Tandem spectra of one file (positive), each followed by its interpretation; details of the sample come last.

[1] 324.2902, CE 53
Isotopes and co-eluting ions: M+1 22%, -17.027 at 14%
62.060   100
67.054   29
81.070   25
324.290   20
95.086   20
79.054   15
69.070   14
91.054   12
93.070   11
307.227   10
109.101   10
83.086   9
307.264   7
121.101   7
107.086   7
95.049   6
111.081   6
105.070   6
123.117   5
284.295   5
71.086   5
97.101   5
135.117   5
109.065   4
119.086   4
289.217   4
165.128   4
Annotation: Lipid NAE 18:2 (C20H37NO2, [M+H]+); chains and positions are not fixed. Confidence 0.93. Retention 3.7 min.
Peak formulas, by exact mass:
62.060 C2H8NO+
67.054 C5H7+
69.070 C5H9+
71.086 C5H11+
79.054 C6H7+
81.070 C6H9+
83.086 C6H11+
91.054 C7H7+
93.070 C7H9+
95.049 C6H7O+
95.086 C7H11+
97.101 C7H13+
105.070 C8H9+
107.086 C8H11+
109.065 C7H9O+
109.101 C8H13+
111.081 C7H11O+
119.086 C9H11+
121.101 C9H13+
123.117 C9H15+
135.117 C10H15+ loss of C10H23NO2
165.128 C11H17O+ loss of C9H21NO
307.264 C20H35O2+ loss of NH3
324.290 C20H38NO2+ precursor

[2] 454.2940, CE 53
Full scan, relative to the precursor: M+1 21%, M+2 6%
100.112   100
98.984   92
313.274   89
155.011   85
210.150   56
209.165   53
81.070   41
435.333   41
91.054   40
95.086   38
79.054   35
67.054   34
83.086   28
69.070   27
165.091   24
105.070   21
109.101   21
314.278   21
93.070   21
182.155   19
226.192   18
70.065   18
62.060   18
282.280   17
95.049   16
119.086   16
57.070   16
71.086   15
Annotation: Lipid: LPE 16:0 (C21H44NO7P, [M+H]+). Retention 3.7 min.
Peak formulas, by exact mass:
57.070 C4H9+
62.060 C2H8NO+
67.054 C5H7+
69.070 C5H9+
70.065 C4H8N+
71.086 C5H11+
79.054 C6H7+
81.070 C6H9+
83.086 C6H11+
91.054 C7H7+
93.070 C7H9+
95.049 C6H7O+
95.086 C7H11+
98.984 H4O4P+
100.112 C6H14N+
105.070 C8H9+
109.101 C8H13+
119.086 C9H11+
155.011 C3H8O5P+
165.091 C10H13O2+
182.155 C11H20NO+
210.150 C12H20NO2+
282.280 C18H36NO+ loss of C3H9O6P
313.274 C19H37O3+ loss of C2H8NO4P

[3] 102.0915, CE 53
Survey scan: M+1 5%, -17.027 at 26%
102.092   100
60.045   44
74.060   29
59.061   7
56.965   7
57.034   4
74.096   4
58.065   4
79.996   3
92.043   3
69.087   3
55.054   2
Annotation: Composition C5H12NO+; not identified further. Confidence 1.00. Retention 3.8 min.
Peak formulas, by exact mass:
55.054 C4H7+ loss of CH5NO
57.034 C3H5O+ loss of C2H7N
58.065 C3H8N+ loss of C2H4O
60.045 C2H6NO+ loss of C3H6
74.060 C3H8NO+ loss of C2H4
74.096 C4H12N+ loss of CO
102.092 C5H12NO+ precursor

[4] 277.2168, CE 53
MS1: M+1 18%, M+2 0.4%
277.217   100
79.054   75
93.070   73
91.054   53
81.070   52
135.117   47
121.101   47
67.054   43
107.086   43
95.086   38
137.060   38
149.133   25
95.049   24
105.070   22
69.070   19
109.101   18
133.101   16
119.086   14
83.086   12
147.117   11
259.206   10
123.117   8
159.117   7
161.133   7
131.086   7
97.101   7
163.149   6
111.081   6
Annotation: Composition C18H29O2+; not identified further. Confidence 1.00. Retention 3.8 min.
Peak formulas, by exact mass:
67.054 C5H7+
69.070 C5H9+
79.054 C6H7+ loss of C12H22O2
81.070 C6H9+ loss of C12H20O2
83.086 C6H11+ loss of C12H18O2
91.054 C7H7+ loss of C11H22O2
93.070 C7H9+ loss of C11H20O2
95.049 C6H7O+ loss of C12H22O
95.086 C7H11+ loss of C11H18O2
97.101 C7H13+ loss of C11H16O2
105.070 C8H9+ loss of C10H20O2
107.086 C8H11+ loss of C10H18O2
109.101 C8H13+ loss of C10H16O2
111.081 C7H11O+ loss of C11H18O
119.086 C9H11+ loss of C9H18O2
121.101 C9H13+ loss of C9H16O2
123.117 C9H15+ loss of C9H14O2
131.086 C10H11+ loss of C8H18O2
133.101 C10H13+ loss of C8H16O2
135.117 C10H15+ loss of C8H14O2
137.060 C8H9O2+ loss of C10H20
147.117 C11H15+ loss of C7H14O2
149.133 C11H17+ loss of C7H12O2
159.117 C12H15+ loss of C6H14O2
161.133 C12H17+ loss of C6H12O2
163.149 C12H19+ loss of C6H10O2
259.206 C18H27O+ loss of H2O
277.217 C18H29O2+ precursor

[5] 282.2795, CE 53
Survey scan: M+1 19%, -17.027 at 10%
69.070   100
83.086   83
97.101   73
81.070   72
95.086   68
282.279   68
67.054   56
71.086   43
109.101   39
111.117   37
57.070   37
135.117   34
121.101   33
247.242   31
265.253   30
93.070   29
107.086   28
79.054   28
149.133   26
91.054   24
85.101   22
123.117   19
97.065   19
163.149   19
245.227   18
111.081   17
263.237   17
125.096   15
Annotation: Composition C18H36NO+; not identified further. Confidence 1.00. Retention 3.8 min.
Peak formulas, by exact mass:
57.070 C4H9+
67.054 C5H7+
69.070 C5H9+
71.086 C5H11+
79.054 C6H7+
81.070 C6H9+
83.086 C6H11+ loss of C12H25NO
85.101 C6H13+ loss of C12H23NO
91.054 C7H7+ loss of C11H29NO
93.070 C7H9+ loss of C11H27NO
95.086 C7H11+ loss of C11H25NO
97.065 C6H9O+ loss of C12H27N
97.101 C7H13+ loss of C11H23NO
107.086 C8H11+ loss of C10H25NO
109.101 C8H13+ loss of C10H23NO
111.081 C7H11O+ loss of C11H25N
111.117 C8H15+ loss of C10H21NO
121.101 C9H13+ loss of C9H23NO
123.117 C9H15+ loss of C9H21NO
125.096 C8H13O+ loss of C10H23N
135.117 C10H15+ loss of C8H21NO
149.133 C11H17+ loss of C7H19NO
247.242 C18H31+ loss of H2O + NH3
265.253 C18H33O+ loss of NH3
282.279 C18H36NO+ precursor

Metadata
Source given for the study: Mus musculus
Instrument: Thermo Q Exactive Orbitrap
Study design: Germ-free NOD mice were colonized with stool microbiota from human trial participants who did or did not respond to short-chain fatty acid biotherapy. Stool metabolomes of the pups were compared between mice receiving responder and non-responder microbiota.
This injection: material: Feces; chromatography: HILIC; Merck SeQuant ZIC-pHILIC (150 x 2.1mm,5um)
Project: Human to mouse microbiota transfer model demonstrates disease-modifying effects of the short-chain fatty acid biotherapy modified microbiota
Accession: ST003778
